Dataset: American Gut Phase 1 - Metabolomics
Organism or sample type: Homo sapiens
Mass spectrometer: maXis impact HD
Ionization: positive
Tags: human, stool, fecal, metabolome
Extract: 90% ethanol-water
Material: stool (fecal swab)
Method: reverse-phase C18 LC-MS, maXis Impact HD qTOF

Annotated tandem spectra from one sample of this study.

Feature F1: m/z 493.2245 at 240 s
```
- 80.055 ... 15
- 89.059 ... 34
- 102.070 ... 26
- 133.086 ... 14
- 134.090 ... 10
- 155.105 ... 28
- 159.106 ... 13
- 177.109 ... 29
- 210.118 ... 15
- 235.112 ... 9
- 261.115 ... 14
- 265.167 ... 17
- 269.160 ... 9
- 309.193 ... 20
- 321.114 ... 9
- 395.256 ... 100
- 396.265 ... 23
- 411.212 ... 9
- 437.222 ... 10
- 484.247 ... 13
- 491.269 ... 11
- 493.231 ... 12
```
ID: The ion is C24H38NaO7S+. Likely class: Steroids and steroid derivatives. This ion alone may not settle the call.
Peaks: 155.105 C9H15O2+ | 261.115 C12H21O4S+ | 269.160 C11H25O7+ | 395.256 C24H36NaO3+ loss of H2O4S | 396.265 C24H37NaO3+•

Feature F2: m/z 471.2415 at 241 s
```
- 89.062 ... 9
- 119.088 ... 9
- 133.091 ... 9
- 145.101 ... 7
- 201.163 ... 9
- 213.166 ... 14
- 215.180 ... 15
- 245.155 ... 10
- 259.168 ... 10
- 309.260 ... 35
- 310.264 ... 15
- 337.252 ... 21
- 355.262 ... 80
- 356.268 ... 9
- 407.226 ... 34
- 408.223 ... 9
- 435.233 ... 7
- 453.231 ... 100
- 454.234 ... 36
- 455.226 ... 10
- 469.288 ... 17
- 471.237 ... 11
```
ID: The ion is C24H39O7S+. Likely class: Steroids and steroid derivatives.
Ranked candidates for C24H38O7S [M+H]+: CC(CCC(=O)O)C1CCC2C3CCC4CC(OS(=O)(=O)O)CCC4(C)C3CC(=O)C12C (in silico): 0.10 | something else: 0.90
Peaks: 119.088 C6H15S+ | 145.101 C11H13+ | 201.163 C15H21+ | 213.166 C13H25S+ | 215.180 C16H23+ | 245.155 C13H25O2S+ | 259.168 C17H23O2+ | 309.260 C20H37S+ loss of C4H2O7 | 407.226 C23H35O4S+ loss of CH2O2 + H2O | 453.231 C24H37O6S+ loss of H2O | 471.237 C24H39O7S+ (precursor)

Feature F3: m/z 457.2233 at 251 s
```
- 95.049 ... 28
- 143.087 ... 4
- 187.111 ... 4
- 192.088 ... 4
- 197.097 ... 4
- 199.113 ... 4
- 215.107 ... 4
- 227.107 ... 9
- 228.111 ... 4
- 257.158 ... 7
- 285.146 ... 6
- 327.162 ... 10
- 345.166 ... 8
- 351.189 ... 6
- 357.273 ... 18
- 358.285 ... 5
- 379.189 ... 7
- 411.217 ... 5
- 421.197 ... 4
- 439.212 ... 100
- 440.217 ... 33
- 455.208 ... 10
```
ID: Likely formula C26H32O7 ([M+H]+, ion C26H33O7+).
Peaks: 95.049 C6H7O+ | 187.111 C13H15O+ | 197.097 C14H13O+ | 227.107 C15H15O2+ | 379.189 C24H27O4+ loss of C2H6O3 | 411.217 C25H31O5+ loss of CH2O2 | 439.212 C26H31O6+ loss of H2O
